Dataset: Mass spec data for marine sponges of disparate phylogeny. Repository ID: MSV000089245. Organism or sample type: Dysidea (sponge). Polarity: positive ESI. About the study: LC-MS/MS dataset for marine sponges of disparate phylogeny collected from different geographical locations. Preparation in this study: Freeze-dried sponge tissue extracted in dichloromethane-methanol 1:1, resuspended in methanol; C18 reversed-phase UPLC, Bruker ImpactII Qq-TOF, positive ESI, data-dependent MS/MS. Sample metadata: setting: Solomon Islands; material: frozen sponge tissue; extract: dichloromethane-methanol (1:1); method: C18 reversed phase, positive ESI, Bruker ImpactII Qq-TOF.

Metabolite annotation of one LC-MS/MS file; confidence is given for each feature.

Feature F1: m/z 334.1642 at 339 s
158.0966; 27 <C11H12N+> | 186.0910; 87 <C12H12NO+> | 210.1270; 28 <C15H16N+> | 228.1376; 27 <C15H18NO+> | 232.0963; 94 <C13H14NO3+> | 238.1221; 20 <C16H16NO+ (loss of C2H8O4)> | 256.1328; 100 <C16H18NO2+ (loss of C2H6O3)> | 302.1380; 46 <C17H20NO4+ (loss of CH4O)>
316.1540; 47 <C18H22NO4+ (loss of H2O)> | 334.1646; 68 <C18H24NO5+ precursor>
Call: C18H24NO5+; most likely C18H23NO5 as [M+H]+. No structure assigned.

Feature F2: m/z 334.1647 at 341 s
158.0967; 29 <C11H12N+> | 182.0807; 30 <C9H12NO3+> | 186.0910; 86 <C12H12NO+> | 210.1272; 34 <C15H16N+> | 228.1382; 39 <C15H18NO+> | 232.0964; 100 <C13H14NO3+> | 256.1330; 93 <C16H18NO2+ (loss of C2H6O3)> | 302.1384; 50 <C17H20NO4+ (loss of CH4O)>
316.1536; 51 <C18H22NO4+ (loss of H2O)> | 334.1648; 87 <C18H24NO5+ precursor>
Call: C18H24NO5+; most likely C18H23NO5 as [M+H]+. No structure assigned.

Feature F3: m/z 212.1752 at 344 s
70.0654; 4 <C4H8N+> | 93.0699; 3 <C7H9+> | 109.1011; 4 <C8H13+> | 126.1273; 4 <C8H16N+ (loss of C3H6N2O)> | 152.1428; 35 <C10H18N+ (loss of CH4N2O)> | 153.1460; 4 | 170.1533; 50 <C10H20NO+ (loss of CH2N2)> | 171.1570; 6
182.0443; 3 | 212.1751; 100 <C11H22N3O+ precursor>
Call: C11H22N3O+; most likely C11H21N3O as [M+H]+. No structure assigned.
Chance of each structure for C11H21N3O [M+H]+: 6-epi-monanchorin, CCCCCC1OC2CCC1NC(=N)N2 41% | 5-pentyl-9-oxa-2,4-diazabicyclo[4.2.1]non-2-en-3-amine, CCCCCC1N=C(N)NC2CCC1O2 13% | other 46%

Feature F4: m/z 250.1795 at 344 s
93.0700; 4 <C7H9+> | 96.0449; 4 <C5H6NO+> | 98.0961; 3 <C6H12N+> | 105.0699; 8 <C8H9+> | 107.0857; 4 <C8H11+> | 119.0854; 4 <C9H11+> | 147.1157; 4 <C11H15+> | 161.1321; 6 <C12H17+ (loss of C3H7NO2)>
232.1683; 13 <C15H22NO+ (loss of H2O)> | 250.1796; 100 <C15H24NO2+ precursor>
Call: C15H24NO2+; most likely C15H23NO2 as [M+H]+. No structure assigned.

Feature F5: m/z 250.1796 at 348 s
93.0696; 4 <C7H9+> | 96.0447; 5 <C5H6NO+> | 105.0699; 7 <C8H9+> | 107.0854; 5 <C8H11+> | 119.0857; 5 <C9H11+> | 147.1168; 3 <C11H15+> | 161.1321; 7 <C12H17+ (loss of C3H7NO2)> | 189.1270; 5 <C13H17O+ (loss of C2H7NO)>
232.1690; 10 <C15H22NO+ (loss of H2O)> | 250.1796; 100 <C15H24NO2+ precursor>
Call: C15H24NO2+; most likely C15H23NO2 as [M+H]+. No structure assigned.

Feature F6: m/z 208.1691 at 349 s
91.0544; 7 <C7H7+> | 93.0699; 12 <C7H9+> | 105.0697; 9 <C8H9+> | 107.0855; 10 <C8H11+> | 119.0849; 6 <C9H11+ (loss of C4H11NO)> | 131.0853; 6 <C10H11+ (loss of C3H11NO)> | 147.1163; 5 <C11H15+ (loss of C2H7NO)> | 173.1320; 11 <C13H17+ (loss of H2O + NH3)>
191.1423; 11 <C13H19O+ (loss of NH3)> | 208.1689; 100 <C13H22NO+ precursor>
Call: Ion formula C13H22NO+; adduct and structure open.

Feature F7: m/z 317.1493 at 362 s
134.0599; 32 <C8H8NO+> | 136.0751; 20 <C8H10NO+> | 148.0755; 100 <C9H10NO+> | 166.0858; 79 <C9H12NO2+> | 176.0699; 21 <C10H10NO2+> | 194.0808; 97 <C10H12NO3+> | 271.1437; 31 <C16H19N2O2+ (loss of CH2O2)> | 283.1673; 15
299.1387; 42 <C17H19N2O3+ (loss of H2O)> | 317.1488; 16 <C17H21N2O4+ precursor>
Call: C17H21N2O4+; most likely C17H20N2O4 as [M+H]+. No structure assigned.
Chance of each structure for C17H20N2O4 [M+H]+: Cc1c(C=O)[nH]c(Cc2[nH]c(C=O)c(C)c2CCC(=O)O)c1C (in silico) 13% | Cc1c(C=O)[nH]c(Cc2[nH]c(C=O)c(CCC(=O)O)c2C)c1C (in silico) 3% | other 84%

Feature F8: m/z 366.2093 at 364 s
105.0369; 8 <C4H9OS+> | 138.1276; 5 <C9H16N+> | 150.1277; 8 <C10H16N+> | 173.1321; 7 <C13H17+> | 185.1322; 6 <C14H17+> | 242.1901; 5 <C17H24N+> | 244.2057; 5 <C17H26N+> | 302.2112; 36 <C19H28NO2+ (loss of CH4OS)>
303.2142; 8 | 366.2095; 100 <C20H32NO3S+ precursor>
Call: Tentative composition C20H32NO3S+.

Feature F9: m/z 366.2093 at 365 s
105.0368; 10 <C4H9OS+> | 106.0651; 5 <C7H8N+> | 150.1276; 11 <C10H16N+> | 173.1321; 8 <C13H17+> | 185.1320; 7 <C14H17+> | 242.1906; 5 <C17H24N+> | 244.2059; 5 <C17H26N+> | 302.2110; 41 <C19H28NO2+ (loss of CH4OS)>
303.2144; 8 | 366.2092; 100 <C20H32NO3S+ precursor>
Call: Tentative composition C20H32NO3S+.

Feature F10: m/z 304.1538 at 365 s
200.1069; 3 <C13H14NO+> | 215.1296; 2 | 216.1377; 5 <C14H18NO+ (loss of C3H4O3)> | 230.1541; 4 <C15H20NO+ (loss of C2H2O3)> | 240.1384; 3 | 243.1252; 5 | 258.1486; 79 <C16H20NO2+ (loss of CH2O2)> | 259.1518; 13
285.1231; 4 | 304.1540; 100 <C17H22NO4+ precursor>
Call: C17H22NO4+; most likely C17H21NO4 as [M+H]+. No structure assigned.

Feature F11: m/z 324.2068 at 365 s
95.0606; 23 <C5H7N2+> | 112.0870; 3 <C5H10N3+> | 121.1012; 3 | 138.0919; 3 <C8H12NO+> | 171.1163; 2 <C13H15+> | 185.1323; 4 <C14H17+> | 213.1270; 5 <C15H17O+> | 230.1535; 9 <C15H20NO+ (loss of C5H6N2)>
242.1536; 3 <C16H20NO+ (loss of C4H6N2)> | 324.2066; 100 <C20H26N3O+ precursor>
Call: Ion formula C20H26N3O+; adduct and structure open.

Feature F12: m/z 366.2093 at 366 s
105.0369; 10 <C4H9OS+> | 150.1276; 11 <C10H16N+> | 173.1324; 8 <C13H17+> | 185.1325; 8 <C14H17+> | 242.1905; 5 <C17H24N+> | 244.2056; 5 <C17H26N+> | 274.1805; 4 <C17H24NO2+ (loss of C3H8OS)> | 302.2113; 42 <C19H28NO2+ (loss of CH4OS)>
303.2145; 8 | 366.2092; 100 <C20H32NO3S+ precursor>
Call: Tentative composition C20H32NO3S+.

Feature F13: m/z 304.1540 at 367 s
168.0654; 8 <C8H10NO3+> | 200.1069; 3 <C13H14NO+> | 215.1299; 4 | 216.1373; 5 <C14H18NO+ (loss of C3H4O3)> | 230.1534; 4 <C15H20NO+ (loss of C2H2O3)> | 243.1250; 6 | 258.1484; 76 <C16H20NO2+ (loss of CH2O2)> | 259.1517; 13
302.1753; 4 | 304.1537; 100 <C17H22NO4+ precursor>
Call: C17H22NO4+; most likely C17H21NO4 as [M+H]+. No structure assigned.

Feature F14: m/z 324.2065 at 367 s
95.0604; 24 <C5H7N2+> | 112.0868; 3 <C5H10N3+> | 121.1009; 3 | 138.0915; 3 <C8H12NO+> | 185.1321; 4 <C14H17+> | 213.1266; 6 <C15H17O+> | 230.1538; 9 <C15H20NO+ (loss of C5H6N2)> | 242.1536; 3 <C16H20NO+ (loss of C4H6N2)>
322.1982; 2 | 324.2066; 100 <C20H26N3O+ precursor>
Call: Ion formula C20H26N3O+; adduct and structure open.

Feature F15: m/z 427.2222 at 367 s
135.1166; 7 | 204.0655; 7 <C11H10NO3+> | 220.0607; 9 <C11H10NO4+> | 247.1072; 9 <C13H15N2O3+> | 248.0546; 29 <C12H10NO5+> | 338.2112; 8 <C22H28NO2+ (loss of C2H3NO3)> | 366.2057; 8 <C23H28NO3+ (loss of CH3NO2)> | 383.2321; 7 <C23H31N2O3+ (loss of CO2)>
384.1813; 14 <C22H26NO5+ (loss of C2H5N)> | 427.2226; 100 <C24H31N2O5+ precursor>
Call: C24H31N2O5+; most likely C24H30N2O5 as [M+H]+. No structure assigned.

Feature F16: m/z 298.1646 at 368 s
93.0701; 44 <C7H9+> | 135.1168; 83 | 139.0751; 15 <C8H11O2+> | 177.1271; 19 <C12H17O+> | 205.1224; 21 <C13H17O2+ (loss of C2H7NO3)> | 223.1333; 15 <C13H19O3+ (loss of C2H5NO2)> | 252.1593; 51 <C14H22NO3+ (loss of CH2O2)> | 262.1443; 24 <C15H20NO3+ (loss of 2 H2O)>
280.1542; 100 <C15H22NO4+ (loss of H2O)> | 296.1860; 14
Call: C15H24NO5+; most likely C15H23NO5 as [M+H]+. No structure assigned. Likely class: Carboxylic acids and derivatives.

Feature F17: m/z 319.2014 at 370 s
109.0285; 24 <C6H5O2+> | 138.0550; 14 <C7H8NO2+> | 166.0496; 89 <C8H8NO3+> | 167.0531; 8 | 171.1165; 9 <C13H15+> | 274.1436; 8 <C16H20NO3+ (loss of C2H7N)> | 302.1383; 9 | 302.1740; 31 <C18H24NO3+ (loss of NH3)>
317.2202; 14 | 319.2011; 100 <C18H27N2O3+ precursor>
Call: C18H27N2O3+; most likely C18H23NO3 as [M+NH4]+. No structure assigned.

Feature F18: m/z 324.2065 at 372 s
93.0698; 5 <C7H9+> | 95.0605; 24 <C5H7N2+> | 135.1165; 6 | 154.0501; 6 | 213.1267; 6 <C15H17O+> | 230.1542; 10 <C15H20NO+ (loss of C5H6N2)> | 288.1590; 10 | 306.1695; 6
322.1941; 5 | 324.2065; 100 <C20H26N3O+ precursor>
Call: Ion formula C20H26N3O+; adduct and structure open.

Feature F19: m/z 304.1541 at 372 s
107.0857; 6 <C8H11+> | 168.0655; 13 <C8H10NO3+> | 170.0807; 12 <C8H12NO3+> | 230.1531; 7 <C15H20NO+ (loss of C2H2O3)> | 242.1533; 7 <C16H20NO+ (loss of CH2O3)> | 258.1485; 72 <C16H20NO2+ (loss of CH2O2)> | 259.1517; 12 | 288.1587; 21
302.1753; 9 | 304.1538; 100 <C17H22NO4+ precursor>
Call: Ion formula C17H22NO4+; adduct and structure open.

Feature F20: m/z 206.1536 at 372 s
98.0602; 6 <C5H8NO+> | 105.0696; 5 <C8H9+> | 109.1009; 6 <C8H13+ (loss of C5H7NO)> | 119.0852; 14 <C9H11+ (loss of C4H9NO)> | 136.1118; 20 <C9H14N+ (loss of C4H6O)> | 137.1080; 6 | 206.1537; 100 <C13H20NO+ precursor>
Call: C13H20NO+; most likely C13H19NO as [M+H]+. No structure assigned.

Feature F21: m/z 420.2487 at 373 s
141.0657; 13 <C6H9N2O2+> | 185.1320; 18 <C14H17+> | 213.1268; 7 <C15H17O+> | 230.1537; 7 <C15H20NO+> | 262.1801; 9 <C16H24NO2+> | 274.1794; 11 <C17H24NO2+> | 388.2226; 21 <C21H30N3O4+ (loss of CH4O)> | 402.2383; 100 <C22H32N3O4+ (loss of H2O)>
403.2415; 24 | 420.2480; 16 <C22H34N3O5+ precursor>
Call: C22H34N3O5+; most likely C22H33N3O5 as [M+H]+. No structure assigned.

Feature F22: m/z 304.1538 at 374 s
107.0853; 12 <C8H11+> | 159.1171; 13 <C12H15+> | 168.0657; 18 <C8H10NO3+> | 170.0812; 29 <C8H12NO3+> | 242.1534; 11 <C16H20NO+ (loss of CH2O3)> | 258.1487; 58 <C16H20NO2+ (loss of CH2O2)> | 260.1634; 13 <C16H22NO2+ (loss of CO2)> | 288.1592; 33
302.1752; 21 | 304.1544; 100 <C17H22NO4+ precursor>
Call: Ion formula C17H22NO4+; adduct and structure open.

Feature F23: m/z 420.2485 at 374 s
141.0656; 11 <C6H9N2O2+> | 185.1321; 18 <C14H17+> | 213.1271; 7 <C15H17O+> | 242.1537; 7 <C16H20NO+> | 262.1798; 7 <C16H24NO2+> | 274.1800; 11 <C17H24NO2+> | 388.2225; 16 <C21H30N3O4+ (loss of CH4O)> | 402.2377; 100 <C22H32N3O4+ (loss of H2O)>
403.2414; 25 | 420.2480; 15 <C22H34N3O5+ precursor>
Call: C22H34N3O5+; most likely C22H33N3O5 as [M+H]+. No structure assigned.

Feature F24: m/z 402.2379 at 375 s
93.0697; 10 <C7H9+> | 119.0852; 8 <C9H11+> | 141.0657; 13 <C6H9N2O2+> | 173.1323; 9 <C13H17+> | 185.1322; 28 <C14H17+> | 213.1274; 11 <C15H17O+> | 262.1803; 14 <C16H24NO2+> | 274.1787; 11 <C17H24NO2+>
386.2072; 26 <C21H28N3O4+ (loss of CH4)> | 402.2383; 100 <C22H32N3O4+ precursor>
Call: Ion formula C22H32N3O4+; adduct and structure open. Another ion of the same compound would help confirm this.

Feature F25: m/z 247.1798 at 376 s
93.0700; 7 <C7H9+> | 105.0697; 11 <C8H9+> | 107.0845; 8 <C8H11+> | 119.0852; 13 <C9H11+> | 143.0850; 7 <C11H11+> | 156.0928; 6 <C12H12+•> | 189.1277; 10 <C13H17O+ (loss of C2H6N2)> | 230.1527; 10 <C15H20NO+ (loss of NH3)>
245.1649; 12 | 247.1803; 100 <C15H23N2O+ precursor>
Call: C15H23N2O+; most likely C15H22N2O as [M+H]+. No structure assigned.
Chance of each structure for C15H22N2O [M+H]+: Sophocarpine, O=C1C=CCC2C3CCCN4CCCC(CN12)C34 30% | other 70%

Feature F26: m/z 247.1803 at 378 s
81.0702; 17 <C6H9+> | 91.0546; 17 <C7H7+> | 93.0701; 37 <C7H9+> | 105.0697; 25 <C8H9+> | 107.0856; 38 <C8H11+> | 112.0755; 51 <C6H10NO+> | 119.0852; 19 <C9H11+> | 126.0914; 56 <C7H12NO+>
135.1163; 25 | 247.1798; 100 <C15H23N2O+ precursor>
Call: Tentative composition C15H23N2O+.
Chance of each structure for C15H22N2O [M+H]+: 8-diazo-3,12,12-trimethylspiro[5.6]dodec-3-en-7-one, CC1=CCC2(CC1)C(=O)C(=[N+]=[N-])CCCC2(C)C 14% | C=C(C)C1CC=C(C)C(C)(CCC(=O)C=[N+]=[N-])C1 5% | other 81%

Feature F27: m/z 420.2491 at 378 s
141.0654; 13 <C6H9N2O2+> | 185.1319; 20 <C14H17+> | 262.1803; 9 <C16H24NO2+> | 274.1804; 10 <C17H24NO2+> | 388.2232; 9 <C21H30N3O4+ (loss of CH4O)> | 402.2030; 10 | 402.2379; 100 <C22H32N3O4+ (loss of H2O)> | 403.2411; 26
418.2224; 77 | 420.2453; 12 <C22H34N3O5+ precursor>
Call: C22H34N3O5+; most likely C22H33N3O5 as [M+H]+. No structure assigned.

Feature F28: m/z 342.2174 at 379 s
95.0606; 24 <C5H7N2+> | 112.0873; 19 <C5H10N3+> | 185.1318; 9 <C14H17+> | 189.1274; 13 <C13H17O+> | 213.1264; 9 <C15H17O+> | 230.1534; 11 <C15H20NO+> | 324.2066; 70 <C20H26N3O+ (loss of H2O)> | 325.2096; 15
340.2022; 16 | 342.2173; 100 <C20H28N3O2+ precursor>
Call: C20H28N3O2+; most likely C20H27N3O2 as [M+H]+. No structure assigned.

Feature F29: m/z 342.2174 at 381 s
95.0606; 31 <C5H7N2+> | 112.0869; 22 <C5H10N3+> | 189.1270; 12 <C13H17O+> | 213.1274; 11 <C15H17O+> | 230.1535; 20 <C15H20NO+> | 231.1384; 9 <C15H19O2+> | 324.2069; 98 <C20H26N3O+ (loss of H2O)> | 325.2100; 23
340.2035; 26 | 342.2171; 100 <C20H28N3O2+ precursor>
Call: C20H28N3O2+; most likely C20H27N3O2 as [M+H]+. No structure assigned.

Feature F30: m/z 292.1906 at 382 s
107.0860; 4 <C8H11+> | 110.0601; 5 <C6H8NO+> | 131.0857; 4 <C10H11+> | 138.0549; 9 <C7H8NO2+> | 156.0657; 11 <C7H10NO3+> | 157.1011; 4 <C12H13+> | 173.1322; 17 <C13H17+> | 217.1682; 4
274.1798; 7 <C17H24NO2+ (loss of H2O)> | 292.1905; 100 <C17H26NO3+ precursor>
Call: C17H26NO3+; most likely C17H25NO3 as [M+H]+. No structure assigned.

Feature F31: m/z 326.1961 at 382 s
93.0701; 58 <C7H9+> | 131.0855; 24 <C10H11+> | 133.1013; 42 <C10H13+> | 135.1168; 100 | 173.1322; 24 <C13H17+> | 191.1429; 29 <C13H19O+> | 237.1483; 50 <C14H21O3+ (loss of C3H7NO2)> | 248.1644; 26 <C15H22NO2+ (loss of C2H6O3)>
276.1595; 39 <C16H22NO3+ (loss of CH6O2)> | 308.1854; 77 <C17H26NO4+ (loss of H2O)>
Call: Ion formula C17H28NO5+; adduct and structure open.

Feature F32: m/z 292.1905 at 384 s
105.0702; 4 <C8H9+> | 110.0601; 4 <C6H8NO+> | 131.0853; 4 <C10H11+> | 138.0549; 9 <C7H8NO2+> | 156.0654; 10 <C7H10NO3+> | 157.1004; 5 <C12H13+> | 173.1325; 15 <C13H17+> | 190.1023; 4
274.1798; 7 <C17H24NO2+ (loss of H2O)> | 292.1903; 100 <C17H26NO3+ precursor>
Call: C17H26NO3+; most likely C17H25NO3 as [M+H]+. No structure assigned.

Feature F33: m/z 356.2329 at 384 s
95.0606; 32 <C5H7N2+> | 202.0977; 15 <C11H12N3O+> | 304.1541; 13 | 308.2128; 10 <C20H26N3+ (loss of CH4O2)> | 322.1910; 10 <C20H24N3O+ (loss of CH6O)> | 326.2228; 15 <C20H28N3O+ (loss of CH2O)> | 338.2230; 14 <C21H28N3O+ (loss of H2O)> | 340.2025; 12 <C20H26N3O2+ (loss of CH4)>
354.2166; 9 | 356.2330; 100 <C21H30N3O2+ precursor>
Call: Formula only (level 4): ion C21H30N3O2+; adduct uncertain.

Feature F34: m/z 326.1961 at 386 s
93.0701; 58 <C7H9+> | 131.0854; 23 <C10H11+> | 133.1010; 45 <C10H13+> | 135.1167; 100 | 173.1325; 27 <C13H17+> | 191.1427; 28 <C13H19O+> | 237.1483; 53 <C14H21O3+ (loss of C3H7NO2)> | 248.1639; 28 <C15H22NO2+ (loss of C2H6O3)>
276.1593; 38 <C16H22NO3+ (loss of CH6O2)> | 308.1854; 75 <C17H26NO4+ (loss of H2O)>
Call: Ion formula C17H28NO5+; adduct and structure open.

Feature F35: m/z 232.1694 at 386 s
91.0538; 7 <C7H7+> | 105.0699; 29 <C8H9+> | 107.0856; 7 <C8H11+> | 119.0860; 8 <C9H11+> | 145.1017; 7 <C11H13+ (loss of C4H9NO)> | 159.1169; 8 <C12H15+ (loss of C3H7NO)> | 171.1166; 9 <C13H15+ (loss of C2H7NO)> | 187.1477; 8 <C14H19+ (loss of CH3NO)>
214.1586; 7 <C15H20N+ (loss of H2O)> | 232.1694; 100 <C15H22NO+ precursor>
Call: Ion formula C15H22NO+; adduct and structure open.

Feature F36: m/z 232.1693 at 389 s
91.0548; 8 <C7H7+> | 105.0700; 31 <C8H9+> | 107.0856; 8 <C8H11+> | 119.0852; 10 <C9H11+> | 131.0855; 8 <C10H11+> | 143.0848; 8 <C11H11+ (loss of C4H11NO)> | 156.0935; 7 <C12H12+•> | 171.1159; 10 <C13H15+ (loss of C2H7NO)>
214.1586; 9 <C15H20N+ (loss of H2O)> | 232.1696; 100 <C15H22NO+ precursor>
Call: Ion formula C15H22NO+; adduct and structure open.

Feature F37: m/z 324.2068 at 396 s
95.0605; 23 <C5H7N2+> | 105.0700; 4 <C8H9+> | 159.1172; 4 <C12H15+> | 213.1274; 6 <C15H17O+> | 230.1539; 14 <C15H20NO+ (loss of C5H6N2)> | 304.1543; 4 | 308.2119; 5 | 322.1654; 6
322.1934; 5 | 324.2071; 100 <C20H26N3O+ precursor>
Call: Ion formula C20H26N3O+; adduct and structure open.

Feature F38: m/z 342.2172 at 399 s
95.0607; 21 <C5H7N2+> | 112.0872; 8 <C5H10N3+> | 121.1013; 20 | 188.0820; 10 <C10H10N3O+> | 203.1433; 8 <C14H19O+> | 213.1277; 7 <C15H17O+> | 230.1539; 9 <C15H20NO+> | 324.2072; 62 <C20H26N3O+ (loss of H2O)>
325.2104; 13 | 342.2176; 100 <C20H28N3O2+ precursor>
Call: C20H28N3O2+; most likely C20H27N3O2 as [M+H]+. No structure assigned.
